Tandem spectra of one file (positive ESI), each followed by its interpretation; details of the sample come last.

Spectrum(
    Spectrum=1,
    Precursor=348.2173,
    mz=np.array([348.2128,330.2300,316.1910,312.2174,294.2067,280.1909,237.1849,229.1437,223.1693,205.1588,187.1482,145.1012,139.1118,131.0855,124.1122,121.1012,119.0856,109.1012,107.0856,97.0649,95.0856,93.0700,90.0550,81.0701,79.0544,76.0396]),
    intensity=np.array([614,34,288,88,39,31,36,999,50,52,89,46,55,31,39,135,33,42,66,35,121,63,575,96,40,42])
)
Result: Unknown. Elutes at 5.4 min.

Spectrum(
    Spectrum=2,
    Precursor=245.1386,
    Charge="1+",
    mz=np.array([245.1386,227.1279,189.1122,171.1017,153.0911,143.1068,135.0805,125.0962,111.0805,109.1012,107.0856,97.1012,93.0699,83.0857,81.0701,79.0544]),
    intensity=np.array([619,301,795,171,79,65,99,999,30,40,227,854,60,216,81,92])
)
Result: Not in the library, but it fragments like Diethyl 2-methyl-3-oxosuccinate (CCOC(=O)C(=O)C(C)C(=O)OCC) offset by +42.0470 = +C3H6. Formula C12H20O5, [M+H]+. The scaffold is a hypothesis. Elutes at 5.4 min.
Peak assignments: 79.0544: C6H7+ (loss of C6H14O5); 81.0701: C6H9+ (loss of C6H12O5); 83.0857: C6H11+ (loss of C6H10O5); 93.0699: C7H9+ (loss of C5H12O5); 97.1012: C7H13+ (loss of C5H8O5); 107.0856: C8H11+ (loss of C4H10O5); 109.1012: C8H13+ (loss of C4H8O5); 111.0805: C7H11O+ (loss of C5H10O4); 125.0962: C8H13O+ (loss of C4H8O4); 135.0805: C9H11O+ (loss of C3H10O4); 153.0911: C9H13O2+ (loss of C3H8O3); 171.1017: C9H15O3+ (loss of C3H6O2); 189.1122: C9H17O4+ (loss of C3H4O); 245.1386: C12H21O5+ precursor

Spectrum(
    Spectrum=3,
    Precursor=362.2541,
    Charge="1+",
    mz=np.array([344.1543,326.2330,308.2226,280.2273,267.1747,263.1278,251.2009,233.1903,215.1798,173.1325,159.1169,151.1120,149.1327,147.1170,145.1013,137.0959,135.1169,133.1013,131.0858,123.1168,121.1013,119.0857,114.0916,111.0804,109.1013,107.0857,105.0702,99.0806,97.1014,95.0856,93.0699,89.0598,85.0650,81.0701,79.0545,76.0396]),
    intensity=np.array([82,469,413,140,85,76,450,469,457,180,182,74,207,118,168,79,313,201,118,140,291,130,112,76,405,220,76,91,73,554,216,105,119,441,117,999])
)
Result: Ion formula C18H36NO6+; adduct and structure open. Elutes at 5.5 min.
Peak assignments: 76.0396: C2H6NO2+; 79.0545: C6H7+; 81.0701: C6H9+; 85.0650: C5H9O+; 89.0598: C4H9O2+; 93.0699: C7H9+; 95.0856: C7H11+; 97.1014: C7H13+; 99.0806: C6H11O+; 105.0702: C8H9+; 107.0857: C8H11+; 109.1013: C8H13+; 111.0804: C7H11O+; 114.0916: C6H12NO+; 119.0857: C9H11+; 121.1013: C9H13+; 123.1168: C9H15+; 131.0858: C10H11+; 133.1013: C10H13+; 135.1169: C10H15+; 137.0959: C9H13O+; 145.1013: C11H13+; 147.1170: C11H15+; 149.1327: C11H17+; 151.1120: C10H15O+; 159.1169: C12H15+; 173.1325: C13H17+ (loss of C5H19NO6); 215.1798: C16H23+ (loss of C2H13NO6); 233.1903: C16H25O+ (loss of C2H11NO5); 251.2009: C16H27O2+ (loss of C2H9NO4); 280.2273: C17H30NO2+ (loss of CH6O4); 308.2226: C18H30NO3+ (loss of 3 H2O); 326.2330: C18H32NO4+ (loss of 2 H2O)

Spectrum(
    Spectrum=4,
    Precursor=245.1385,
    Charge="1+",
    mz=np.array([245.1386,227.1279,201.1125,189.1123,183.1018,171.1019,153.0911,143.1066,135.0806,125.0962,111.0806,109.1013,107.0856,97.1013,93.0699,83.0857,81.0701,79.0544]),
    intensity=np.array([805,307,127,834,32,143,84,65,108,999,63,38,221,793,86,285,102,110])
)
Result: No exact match. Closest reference: Diethyl 2-methyl-3-oxosuccinate, CCOC(=O)C(=O)C(C)C(=O)OCC ([M+H]+ 203.0914), shifted by +42.0470 (+C3H6). That gives C12H20O5 ([M+H]+). The link is tentative. Elutes at 5.5 min.
Peak assignments: 79.0544: C6H7+ (loss of C6H14O5); 81.0701: C6H9+ (loss of C6H12O5); 83.0857: C6H11+ (loss of C6H10O5); 93.0699: C7H9+ (loss of C5H12O5); 97.1013: C7H13+ (loss of C5H8O5); 107.0856: C8H11+ (loss of C4H10O5); 109.1013: C8H13+ (loss of C4H8O5); 111.0806: C7H11O+ (loss of C5H10O4); 125.0962: C8H13O+ (loss of C4H8O4); 135.0806: C9H11O+ (loss of C3H10O4); 153.0911: C9H13O2+ (loss of C3H8O3); 171.1019: C9H15O3+ (loss of C3H6O2); 189.1123: C9H17O4+ (loss of C3H4O); 245.1386: C12H21O5+ precursor

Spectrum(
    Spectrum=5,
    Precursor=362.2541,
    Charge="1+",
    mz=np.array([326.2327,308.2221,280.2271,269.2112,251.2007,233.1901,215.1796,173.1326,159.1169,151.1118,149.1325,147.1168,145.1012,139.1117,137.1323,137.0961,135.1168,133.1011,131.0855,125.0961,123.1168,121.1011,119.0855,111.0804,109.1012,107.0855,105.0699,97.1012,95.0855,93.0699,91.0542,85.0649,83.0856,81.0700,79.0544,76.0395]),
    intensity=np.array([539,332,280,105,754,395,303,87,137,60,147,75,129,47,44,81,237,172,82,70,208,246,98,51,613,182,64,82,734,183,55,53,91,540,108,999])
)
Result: Ion formula C18H36NO6+; adduct and structure open. Class: Carboxylic acids and derivatives. Elutes at 5.6 min.
Peak assignments: 76.0395: C2H6NO2+; 79.0544: C6H7+; 81.0700: C6H9+; 83.0856: C6H11+; 85.0649: C5H9O+; 91.0542: C7H7+; 93.0699: C7H9+; 95.0855: C7H11+; 97.1012: C7H13+; 105.0699: C8H9+; 107.0855: C8H11+; 109.1012: C8H13+; 111.0804: C7H11O+; 119.0855: C9H11+; 121.1011: C9H13+; 123.1168: C9H15+; 125.0961: C8H13O+; 131.0855: C10H11+; 133.1011: C10H13+; 135.1168: C10H15+; 137.0961: C9H13O+; 137.1323: C10H17+; 139.1117: C9H15O+; 145.1012: C11H13+; 147.1168: C11H15+; 149.1325: C11H17+; 151.1118: C10H15O+; 159.1169: C12H15+; 173.1326: C13H17+ (loss of C5H19NO6); 215.1796: C16H23+ (loss of C2H13NO6); 233.1901: C16H25O+ (loss of C2H11NO5); 251.2007: C16H27O2+ (loss of C2H9NO4); 269.2112: C16H29O3+ (loss of C2H7NO3); 280.2271: C17H30NO2+ (loss of CH6O4); 308.2221: C18H30NO3+ (loss of 3 H2O); 326.2327: C18H32NO4+ (loss of 2 H2O)

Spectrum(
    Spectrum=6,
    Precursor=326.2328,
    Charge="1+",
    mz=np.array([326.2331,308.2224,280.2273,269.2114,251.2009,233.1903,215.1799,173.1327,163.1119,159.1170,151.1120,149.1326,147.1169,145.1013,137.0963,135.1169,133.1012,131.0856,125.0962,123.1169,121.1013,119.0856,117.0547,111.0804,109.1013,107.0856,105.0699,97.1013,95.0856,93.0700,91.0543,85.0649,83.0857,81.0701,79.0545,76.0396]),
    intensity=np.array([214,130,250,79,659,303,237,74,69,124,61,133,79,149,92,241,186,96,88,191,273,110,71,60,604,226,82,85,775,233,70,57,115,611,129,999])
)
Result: Ion formula C18H32NO4+; adduct and structure open. Class: Carboxylic acids and derivatives. Elutes at 5.6 min.
Peak assignments: 76.0396: C2H6NO2+; 79.0545: C6H7+; 81.0701: C6H9+; 83.0857: C6H11+; 85.0649: C5H9O+; 91.0543: C7H7+; 93.0700: C7H9+; 95.0856: C7H11+; 97.1013: C7H13+; 105.0699: C8H9+; 107.0856: C8H11+; 109.1013: C8H13+; 111.0804: C7H11O+; 117.0547: C5H9O3+; 119.0856: C9H11+; 121.1013: C9H13+; 123.1169: C9H15+; 125.0962: C8H13O+; 131.0856: C10H11+ (loss of C8H21NO4); 133.1012: C10H13+ (loss of C8H19NO4); 135.1169: C10H15+ (loss of C8H17NO4); 137.0963: C9H13O+ (loss of C9H19NO3); 145.1013: C11H13+ (loss of C7H19NO4); 147.1169: C11H15+ (loss of C7H17NO4); 149.1326: C11H17+ (loss of C7H15NO4); 151.1120: C10H15O+ (loss of C8H17NO3); 159.1170: C12H15+ (loss of C6H17NO4); 163.1119: C11H15O+ (loss of C7H17NO3); 173.1327: C13H17+ (loss of C5H15NO4); 215.1799: C16H23+ (loss of C2H9NO4); 233.1903: C16H25O+ (loss of C2H7NO3); 251.2009: C16H27O2+ (loss of C2H5NO2); 269.2114: C16H29O3+ (loss of C2H3NO); 280.2273: C17H30NO2+ (loss of CH2O2); 308.2224: C18H30NO3+ (loss of H2O); 326.2331: C18H32NO4+ precursor

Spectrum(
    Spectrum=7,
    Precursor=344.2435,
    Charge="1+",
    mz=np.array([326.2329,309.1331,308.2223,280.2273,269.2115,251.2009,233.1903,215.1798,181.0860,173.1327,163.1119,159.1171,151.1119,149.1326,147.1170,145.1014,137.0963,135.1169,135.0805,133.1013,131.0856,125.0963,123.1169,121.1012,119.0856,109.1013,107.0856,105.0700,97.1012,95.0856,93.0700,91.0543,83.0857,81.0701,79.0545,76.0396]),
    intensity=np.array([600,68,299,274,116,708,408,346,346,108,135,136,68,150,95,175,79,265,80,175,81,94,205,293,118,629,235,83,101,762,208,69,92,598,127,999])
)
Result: Ion C18H34NO5+, likely [M+H]+ of C18H33NO5; structure open. Class: Carboxylic acids and derivatives. Elutes at 5.6 min.
Structure candidates for C18H33NO5 [M+H]+, most likely first: O=C(O)CNC(=O)CCCCCCCCC(=O)CCCCCCO (in silico): 9%; 16-(carboxymethylamino)-16-oxohexadecanoic acid, O=C(O)CCCCCCCCCCCCCCC(=O)NCC(=O)O (in silico): 3%; other: 88%
Peak assignments: 76.0396: C2H6NO2+; 79.0545: C6H7+; 81.0701: C6H9+; 83.0857: C6H11+; 91.0543: C7H7+; 93.0700: C7H9+; 95.0856: C7H11+; 97.1012: C7H13+; 105.0700: C8H9+; 107.0856: C8H11+; 109.1013: C8H13+; 119.0856: C9H11+; 121.1012: C9H13+; 123.1169: C9H15+; 125.0963: C8H13O+; 131.0856: C10H11+; 133.1013: C10H13+; 135.0805: C9H11O+; 135.1169: C10H15+; 137.0963: C9H13O+; 145.1014: C11H13+ (loss of C7H21NO5); 147.1170: C11H15+ (loss of C7H19NO5); 149.1326: C11H17+ (loss of C7H17NO5); 151.1119: C10H15O+ (loss of C8H19NO4); 159.1171: C12H15+ (loss of C6H19NO5); 163.1119: C11H15O+ (loss of C7H19NO4); 173.1327: C13H17+ (loss of C5H17NO5); 181.0860: C10H13O3+ (loss of C8H21NO2); 215.1798: C16H23+ (loss of C2H11NO5); 233.1903: C16H25O+ (loss of C2H9NO4); 251.2009: C16H27O2+ (loss of C2H7NO3); 269.2115: C16H29O3+ (loss of C2H5NO2); 280.2273: C17H30NO2+ (loss of CH2O2 + H2O); 308.2223: C18H30NO3+ (loss of 2 H2O); 326.2329: C18H32NO4+ (loss of H2O)

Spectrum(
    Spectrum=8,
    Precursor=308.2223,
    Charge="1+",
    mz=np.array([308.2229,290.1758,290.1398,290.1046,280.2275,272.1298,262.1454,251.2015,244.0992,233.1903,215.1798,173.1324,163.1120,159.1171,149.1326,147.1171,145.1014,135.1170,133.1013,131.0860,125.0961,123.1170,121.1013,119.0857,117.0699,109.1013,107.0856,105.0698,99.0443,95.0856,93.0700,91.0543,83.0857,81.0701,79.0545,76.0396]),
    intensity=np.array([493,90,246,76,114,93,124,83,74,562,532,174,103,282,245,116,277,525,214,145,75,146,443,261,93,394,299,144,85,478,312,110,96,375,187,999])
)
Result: Ion formula C18H30NO3+; adduct and structure open. Class: Carboxylic acids and derivatives. Elutes at 5.6 min.
Peak assignments: 76.0396: C2H6NO2+; 79.0545: C6H7+; 81.0701: C6H9+; 83.0857: C6H11+; 91.0543: C7H7+; 93.0700: C7H9+; 95.0856: C7H11+; 99.0443: C5H7O2+; 105.0698: C8H9+; 107.0856: C8H11+; 109.1013: C8H13+ (loss of C10H17NO3); 117.0699: C9H9+ (loss of C9H21NO3); 119.0857: C9H11+ (loss of C9H19NO3); 121.1013: C9H13+ (loss of C9H17NO3); 123.1170: C9H15+ (loss of C9H15NO3); 125.0961: C8H13O+ (loss of C10H17NO2); 131.0860: C10H11+ (loss of C8H19NO3); 133.1013: C10H13+ (loss of C8H17NO3); 135.1170: C10H15+ (loss of C8H15NO3); 145.1014: C11H13+ (loss of C7H17NO3); 147.1171: C11H15+ (loss of C7H15NO3); 149.1326: C11H17+ (loss of C7H13NO3); 159.1171: C12H15+ (loss of C6H15NO3); 163.1120: C11H15O+ (loss of C7H15NO2); 173.1324: C13H17+ (loss of C5H13NO3); 215.1798: C16H23+ (loss of C2H7NO3); 233.1903: C16H25O+ (loss of C2H5NO2); 251.2015: C16H27O2+ (loss of C2H3NO); 280.2275: C17H30NO2+ (loss of CO); 308.2229: C18H30NO3+ precursor

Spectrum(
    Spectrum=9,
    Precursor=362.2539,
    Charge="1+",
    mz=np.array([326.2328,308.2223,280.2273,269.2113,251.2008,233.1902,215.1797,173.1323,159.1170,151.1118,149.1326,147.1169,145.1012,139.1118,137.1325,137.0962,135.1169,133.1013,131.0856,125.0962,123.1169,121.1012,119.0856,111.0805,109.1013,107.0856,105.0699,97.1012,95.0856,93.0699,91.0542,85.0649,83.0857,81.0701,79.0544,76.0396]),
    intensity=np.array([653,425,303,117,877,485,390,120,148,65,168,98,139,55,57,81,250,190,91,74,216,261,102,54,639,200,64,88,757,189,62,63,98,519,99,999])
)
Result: Ion formula C18H36NO6+; adduct and structure open. Class: Carboxylic acids and derivatives. Elutes at 5.7 min.
Peak assignments: 76.0396: C2H6NO2+; 79.0544: C6H7+; 81.0701: C6H9+; 83.0857: C6H11+; 85.0649: C5H9O+; 91.0542: C7H7+; 93.0699: C7H9+; 95.0856: C7H11+; 97.1012: C7H13+; 105.0699: C8H9+; 107.0856: C8H11+; 109.1013: C8H13+; 111.0805: C7H11O+; 119.0856: C9H11+; 121.1012: C9H13+; 123.1169: C9H15+; 125.0962: C8H13O+; 131.0856: C10H11+; 133.1013: C10H13+; 135.1169: C10H15+; 137.0962: C9H13O+; 137.1325: C10H17+; 139.1118: C9H15O+; 145.1012: C11H13+; 147.1169: C11H15+; 149.1326: C11H17+; 151.1118: C10H15O+; 159.1170: C12H15+; 173.1323: C13H17+ (loss of C5H19NO6); 215.1797: C16H23+ (loss of C2H13NO6); 233.1902: C16H25O+ (loss of C2H11NO5); 251.2008: C16H27O2+ (loss of C2H9NO4); 269.2113: C16H29O3+ (loss of C2H7NO3); 280.2273: C17H30NO2+ (loss of CH6O4); 308.2223: C18H30NO3+ (loss of 3 H2O); 326.2328: C18H32NO4+ (loss of 2 H2O)

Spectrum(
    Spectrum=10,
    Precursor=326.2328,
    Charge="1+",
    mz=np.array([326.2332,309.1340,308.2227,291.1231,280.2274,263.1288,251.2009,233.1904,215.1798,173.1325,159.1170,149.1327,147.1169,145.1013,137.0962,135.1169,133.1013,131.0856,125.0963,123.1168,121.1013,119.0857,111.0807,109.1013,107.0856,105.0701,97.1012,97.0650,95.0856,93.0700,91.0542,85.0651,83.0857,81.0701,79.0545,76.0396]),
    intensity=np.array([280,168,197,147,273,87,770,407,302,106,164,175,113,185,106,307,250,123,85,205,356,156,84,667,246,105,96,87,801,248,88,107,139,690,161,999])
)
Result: Ion formula C18H32NO4+; adduct and structure open. Class: Carboxylic acids and derivatives. Elutes at 5.7 min.
Peak assignments: 76.0396: C2H6NO2+; 79.0545: C6H7+; 81.0701: C6H9+; 83.0857: C6H11+; 85.0651: C5H9O+; 91.0542: C7H7+; 93.0700: C7H9+; 95.0856: C7H11+; 97.0650: C6H9O+; 97.1012: C7H13+; 105.0701: C8H9+; 107.0856: C8H11+; 109.1013: C8H13+; 111.0807: C7H11O+; 119.0857: C9H11+; 121.1013: C9H13+; 123.1168: C9H15+; 125.0963: C8H13O+; 131.0856: C10H11+ (loss of C8H21NO4); 133.1013: C10H13+ (loss of C8H19NO4); 135.1169: C10H15+ (loss of C8H17NO4); 137.0962: C9H13O+ (loss of C9H19NO3); 145.1013: C11H13+ (loss of C7H19NO4); 147.1169: C11H15+ (loss of C7H17NO4); 149.1327: C11H17+ (loss of C7H15NO4); 159.1170: C12H15+ (loss of C6H17NO4); 173.1325: C13H17+ (loss of C5H15NO4); 215.1798: C16H23+ (loss of C2H9NO4); 233.1904: C16H25O+ (loss of C2H7NO3); 251.2009: C16H27O2+ (loss of C2H5NO2); 280.2274: C17H30NO2+ (loss of CH2O2); 308.2227: C18H30NO3+ (loss of H2O); 326.2332: C18H32NO4+ precursor

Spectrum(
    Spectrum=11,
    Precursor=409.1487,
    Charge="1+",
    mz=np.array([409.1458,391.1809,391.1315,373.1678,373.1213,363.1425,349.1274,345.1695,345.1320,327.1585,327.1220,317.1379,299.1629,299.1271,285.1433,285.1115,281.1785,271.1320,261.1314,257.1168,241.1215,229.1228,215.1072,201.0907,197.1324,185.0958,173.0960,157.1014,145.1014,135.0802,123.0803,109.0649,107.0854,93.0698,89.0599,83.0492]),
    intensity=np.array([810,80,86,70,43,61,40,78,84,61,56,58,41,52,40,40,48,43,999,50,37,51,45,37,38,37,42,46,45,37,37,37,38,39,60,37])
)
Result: No annotation. Elutes at 5.8 min.

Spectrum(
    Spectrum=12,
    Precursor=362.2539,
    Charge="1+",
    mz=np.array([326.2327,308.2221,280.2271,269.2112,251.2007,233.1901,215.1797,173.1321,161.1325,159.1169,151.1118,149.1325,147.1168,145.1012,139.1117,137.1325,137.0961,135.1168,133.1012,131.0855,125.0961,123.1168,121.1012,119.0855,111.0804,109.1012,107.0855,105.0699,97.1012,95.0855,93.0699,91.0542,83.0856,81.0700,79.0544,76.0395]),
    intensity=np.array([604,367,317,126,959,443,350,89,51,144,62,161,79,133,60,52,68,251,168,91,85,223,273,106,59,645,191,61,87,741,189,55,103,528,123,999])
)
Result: Ion formula C18H36NO6+; adduct and structure open. Elutes at 5.8 min.
Peak assignments: 76.0395: C2H6NO2+; 79.0544: C6H7+; 81.0700: C6H9+; 83.0856: C6H11+; 91.0542: C7H7+; 93.0699: C7H9+; 95.0855: C7H11+; 97.1012: C7H13+; 105.0699: C8H9+; 107.0855: C8H11+; 109.1012: C8H13+; 111.0804: C7H11O+; 119.0855: C9H11+; 121.1012: C9H13+; 123.1168: C9H15+; 125.0961: C8H13O+; 131.0855: C10H11+; 133.1012: C10H13+; 135.1168: C10H15+; 137.0961: C9H13O+; 137.1325: C10H17+; 139.1117: C9H15O+; 145.1012: C11H13+; 147.1168: C11H15+; 149.1325: C11H17+; 151.1118: C10H15O+; 159.1169: C12H15+; 161.1325: C12H17+; 173.1321: C13H17+ (loss of C5H19NO6); 215.1797: C16H23+ (loss of C2H13NO6); 233.1901: C16H25O+ (loss of C2H11NO5); 251.2007: C16H27O2+ (loss of C2H9NO4); 269.2112: C16H29O3+ (loss of C2H7NO3); 280.2271: C17H30NO2+ (loss of CH6O4); 308.2221: C18H30NO3+ (loss of 3 H2O); 326.2327: C18H32NO4+ (loss of 2 H2O)

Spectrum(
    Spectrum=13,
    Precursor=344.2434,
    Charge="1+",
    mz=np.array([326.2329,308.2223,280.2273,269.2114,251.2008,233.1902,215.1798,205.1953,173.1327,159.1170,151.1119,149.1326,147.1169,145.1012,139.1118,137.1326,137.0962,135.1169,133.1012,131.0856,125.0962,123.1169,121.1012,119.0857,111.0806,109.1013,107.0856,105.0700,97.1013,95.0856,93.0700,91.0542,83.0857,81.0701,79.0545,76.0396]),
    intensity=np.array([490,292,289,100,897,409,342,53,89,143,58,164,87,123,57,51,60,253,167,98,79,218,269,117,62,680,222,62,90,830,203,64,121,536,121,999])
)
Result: Ion C18H34NO5+, likely [M+H]+ of C18H33NO5; structure open. Class: Carboxylic acids and derivatives. Elutes at 5.8 min.
Structure candidates for C18H33NO5 [M+H]+, most likely first: O=C(O)CNC(=O)CCCCCCCCC(=O)CCCCCCO (in silico): 9%; 16-(carboxymethylamino)-16-oxohexadecanoic acid, O=C(O)CCCCCCCCCCCCCCC(=O)NCC(=O)O (in silico): 3%; other: 88%
Peak assignments: 76.0396: C2H6NO2+; 79.0545: C6H7+; 81.0701: C6H9+; 83.0857: C6H11+; 91.0542: C7H7+; 93.0700: C7H9+; 95.0856: C7H11+; 97.1013: C7H13+; 105.0700: C8H9+; 107.0856: C8H11+; 109.1013: C8H13+; 111.0806: C7H11O+; 119.0857: C9H11+; 121.1012: C9H13+; 123.1169: C9H15+; 125.0962: C8H13O+; 131.0856: C10H11+; 133.1012: C10H13+; 135.1169: C10H15+; 137.0962: C9H13O+; 137.1326: C10H17+; 139.1118: C9H15O+; 145.1012: C11H13+ (loss of C7H21NO5); 147.1169: C11H15+ (loss of C7H19NO5); 149.1326: C11H17+ (loss of C7H17NO5); 151.1119: C10H15O+ (loss of C8H19NO4); 159.1170: C12H15+ (loss of C6H19NO5); 173.1327: C13H17+ (loss of C5H17NO5); 205.1953: C15H25+ (loss of C3H9NO5); 215.1798: C16H23+ (loss of C2H11NO5); 233.1902: C16H25O+ (loss of C2H9NO4); 251.2008: C16H27O2+ (loss of C2H7NO3); 269.2114: C16H29O3+ (loss of C2H5NO2); 280.2273: C17H30NO2+ (loss of CH2O2 + H2O); 308.2223: C18H30NO3+ (loss of 2 H2O); 326.2329: C18H32NO4+ (loss of H2O)

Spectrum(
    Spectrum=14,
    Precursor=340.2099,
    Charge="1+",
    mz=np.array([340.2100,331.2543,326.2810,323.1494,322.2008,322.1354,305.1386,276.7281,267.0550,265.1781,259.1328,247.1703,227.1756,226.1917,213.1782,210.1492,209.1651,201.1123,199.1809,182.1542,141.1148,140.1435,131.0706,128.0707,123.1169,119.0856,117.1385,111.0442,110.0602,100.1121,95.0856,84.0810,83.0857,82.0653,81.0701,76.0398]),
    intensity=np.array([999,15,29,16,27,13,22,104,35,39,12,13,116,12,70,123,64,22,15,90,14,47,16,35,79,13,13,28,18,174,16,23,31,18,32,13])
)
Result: Ion C16H31NNaO5+, likely [M+Na]+ of C16H31NO5; structure open. Class: Carboxylic acids and derivatives. This ion alone may not settle the call. Elutes at 5.8 min.
Peak assignments: 76.0398: C2H6NO2+; 81.0701: C6H9+; 82.0653: C5H8N+; 83.0857: C6H11+; 84.0810: C5H10N+; 95.0856: C7H11+; 100.1121: C6H14N+; 110.0602: C6H8NO+; 111.0442: C6H7O2+; 119.0856: C9H11+; 123.1169: C9H15+; 128.0707: C6H10NO2+; 131.0706: C6H11O3+; 140.1435: C9H18N+; 182.1542: C11H20NO+ (loss of C5H11NaO4); 201.1123: C10H17O4+ (loss of C6H14NNaO); 210.1492: C12H20NO2+ (loss of C4H11NaO3); 247.1703: C16H23O2+ (loss of H8NNaO3); 265.1781: C14H26NaO3+ (loss of C2H5NO2); 340.2100: C16H31NNaO5+ precursor

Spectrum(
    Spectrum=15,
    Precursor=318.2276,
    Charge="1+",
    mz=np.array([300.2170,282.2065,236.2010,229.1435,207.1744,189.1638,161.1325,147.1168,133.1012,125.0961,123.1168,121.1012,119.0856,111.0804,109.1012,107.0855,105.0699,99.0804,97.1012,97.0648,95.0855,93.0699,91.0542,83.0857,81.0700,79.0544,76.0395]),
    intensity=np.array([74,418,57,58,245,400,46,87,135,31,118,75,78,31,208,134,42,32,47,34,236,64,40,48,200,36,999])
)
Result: Ion C16H32NO5+, likely [M+H]+ of C16H31NO5; structure open. Class: Carboxylic acids and derivatives. Elutes at 5.9 min.
Peak assignments: 76.0395: C2H6NO2+; 81.0700: C6H9+; 83.0857: C6H11+; 91.0542: C7H7+; 93.0699: C7H9+; 95.0855: C7H11+; 97.1012: C7H13+; 105.0699: C8H9+; 107.0855: C8H11+; 109.1012: C8H13+; 119.0856: C9H11+ (loss of C7H21NO5); 121.1012: C9H13+ (loss of C7H19NO5); 123.1168: C9H15+ (loss of C7H17NO5); 133.1012: C10H13+ (loss of C6H19NO5); 147.1168: C11H15+ (loss of C5H17NO5); 161.1325: C12H17+ (loss of C4H15NO5); 189.1638: C14H21+ (loss of C2H11NO5); 207.1744: C14H23O+ (loss of C2H9NO4); 229.1435: C12H21O4+ (loss of C4H11NO); 236.2010: C15H26NO+ (loss of CH6O4); 282.2065: C16H28NO3+ (loss of 2 H2O); 300.2170: C16H30NO4+ (loss of H2O)

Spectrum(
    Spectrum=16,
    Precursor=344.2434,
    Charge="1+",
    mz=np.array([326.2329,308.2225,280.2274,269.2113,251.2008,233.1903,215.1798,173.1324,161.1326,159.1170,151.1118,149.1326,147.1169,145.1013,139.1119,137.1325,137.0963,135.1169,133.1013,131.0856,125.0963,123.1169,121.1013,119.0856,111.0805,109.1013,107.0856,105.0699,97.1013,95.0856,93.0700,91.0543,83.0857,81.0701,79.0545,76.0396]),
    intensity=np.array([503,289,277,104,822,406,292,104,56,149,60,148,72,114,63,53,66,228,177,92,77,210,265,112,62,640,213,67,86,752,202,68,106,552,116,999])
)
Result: Ion C18H34NO5+, likely [M+H]+ of C18H33NO5; structure open. Class: Carboxylic acids and derivatives. Elutes at 5.9 min.
Structure candidates for C18H33NO5 [M+H]+, most likely first: O=C(O)CNC(=O)CCCCCCCCC(=O)CCCCCCO (in silico): 9%; 16-(carboxymethylamino)-16-oxohexadecanoic acid, O=C(O)CCCCCCCCCCCCCCC(=O)NCC(=O)O (in silico): 3%; other: 88%
Peak assignments: 76.0396: C2H6NO2+; 79.0545: C6H7+; 81.0701: C6H9+; 83.0857: C6H11+; 91.0543: C7H7+; 93.0700: C7H9+; 95.0856: C7H11+; 97.1013: C7H13+; 105.0699: C8H9+; 107.0856: C8H11+; 109.1013: C8H13+; 111.0805: C7H11O+; 119.0856: C9H11+; 121.1013: C9H13+; 123.1169: C9H15+; 125.0963: C8H13O+; 131.0856: C10H11+; 133.1013: C10H13+; 135.1169: C10H15+; 137.0963: C9H13O+; 137.1325: C10H17+; 139.1119: C9H15O+; 145.1013: C11H13+ (loss of C7H21NO5); 147.1169: C11H15+ (loss of C7H19NO5); 149.1326: C11H17+ (loss of C7H17NO5); 151.1118: C10H15O+ (loss of C8H19NO4); 159.1170: C12H15+ (loss of C6H19NO5); 161.1326: C12H17+ (loss of C6H17NO5); 173.1324: C13H17+ (loss of C5H17NO5); 215.1798: C16H23+ (loss of C2H11NO5); 233.1903: C16H25O+ (loss of C2H9NO4); 251.2008: C16H27O2+ (loss of C2H7NO3); 269.2113: C16H29O3+ (loss of C2H5NO2); 280.2274: C17H30NO2+ (loss of CH2O2 + H2O); 308.2225: C18H30NO3+ (loss of 2 H2O); 326.2329: C18H32NO4+ (loss of H2O)

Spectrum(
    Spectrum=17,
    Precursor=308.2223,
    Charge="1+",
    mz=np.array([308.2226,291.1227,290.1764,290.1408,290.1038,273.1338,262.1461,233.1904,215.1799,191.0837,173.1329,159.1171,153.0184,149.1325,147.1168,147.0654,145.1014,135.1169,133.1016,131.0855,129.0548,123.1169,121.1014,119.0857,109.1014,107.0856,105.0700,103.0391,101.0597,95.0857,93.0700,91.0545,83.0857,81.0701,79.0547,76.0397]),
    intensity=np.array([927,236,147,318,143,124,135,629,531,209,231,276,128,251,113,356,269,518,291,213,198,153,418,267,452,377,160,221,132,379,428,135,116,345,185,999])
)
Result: Ion formula C18H30NO3+; adduct and structure open. Class: Carboxylic acids and derivatives. Elutes at 6.0 min.
Peak assignments: 76.0397: C2H6NO2+; 79.0547: C6H7+; 81.0701: C6H9+; 83.0857: C6H11+; 91.0545: C7H7+; 93.0700: C7H9+; 95.0857: C7H11+; 101.0597: C5H9O2+; 103.0391: C4H7O3+; 105.0700: C8H9+; 107.0856: C8H11+; 109.1014: C8H13+ (loss of C10H17NO3); 119.0857: C9H11+ (loss of C9H19NO3); 121.1014: C9H13+ (loss of C9H17NO3); 123.1169: C9H15+ (loss of C9H15NO3); 129.0548: C6H9O3+ (loss of C12H21N); 131.0855: C10H11+ (loss of C8H19NO3); 133.1016: C10H13+ (loss of C8H17NO3); 135.1169: C10H15+ (loss of C8H15NO3); 145.1014: C11H13+ (loss of C7H17NO3); 147.1168: C11H15+ (loss of C7H15NO3); 149.1325: C11H17+ (loss of C7H13NO3); 159.1171: C12H15+ (loss of C6H15NO3); 173.1329: C13H17+ (loss of C5H13NO3); 215.1799: C16H23+ (loss of C2H7NO3); 233.1904: C16H25O+ (loss of C2H5NO2); 308.2226: C18H30NO3+ precursor

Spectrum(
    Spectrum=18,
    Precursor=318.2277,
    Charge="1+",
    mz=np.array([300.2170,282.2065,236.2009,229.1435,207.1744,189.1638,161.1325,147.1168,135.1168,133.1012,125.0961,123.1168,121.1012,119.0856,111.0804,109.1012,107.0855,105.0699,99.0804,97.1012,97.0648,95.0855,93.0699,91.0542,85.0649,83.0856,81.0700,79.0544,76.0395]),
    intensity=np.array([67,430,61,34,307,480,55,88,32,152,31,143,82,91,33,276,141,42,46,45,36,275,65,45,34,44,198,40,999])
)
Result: Ion C16H32NO5+, likely [M+H]+ of C16H31NO5; structure open. Class: Carboxylic acids and derivatives. Elutes at 6.0 min.
Peak assignments: 76.0395: C2H6NO2+; 79.0544: C6H7+; 81.0700: C6H9+; 83.0856: C6H11+; 91.0542: C7H7+; 93.0699: C7H9+; 95.0855: C7H11+; 97.1012: C7H13+; 99.0804: C6H11O+; 105.0699: C8H9+; 107.0855: C8H11+; 109.1012: C8H13+; 119.0856: C9H11+ (loss of C7H21NO5); 121.1012: C9H13+ (loss of C7H19NO5); 123.1168: C9H15+ (loss of C7H17NO5); 133.1012: C10H13+ (loss of C6H19NO5); 147.1168: C11H15+ (loss of C5H17NO5); 161.1325: C12H17+ (loss of C4H15NO5); 189.1638: C14H21+ (loss of C2H11NO5); 207.1744: C14H23O+ (loss of C2H9NO4); 236.2009: C15H26NO+ (loss of CH6O4); 282.2065: C16H28NO3+ (loss of 2 H2O); 300.2170: C16H30NO4+ (loss of H2O)

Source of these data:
Source given for the study: environmental samples
MS platform: Q Exactive
This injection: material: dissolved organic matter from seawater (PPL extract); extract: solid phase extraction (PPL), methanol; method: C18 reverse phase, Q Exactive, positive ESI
Dataset: Lab ETNP 2017 and 2018
Keywords: DOM, marine metabolomes
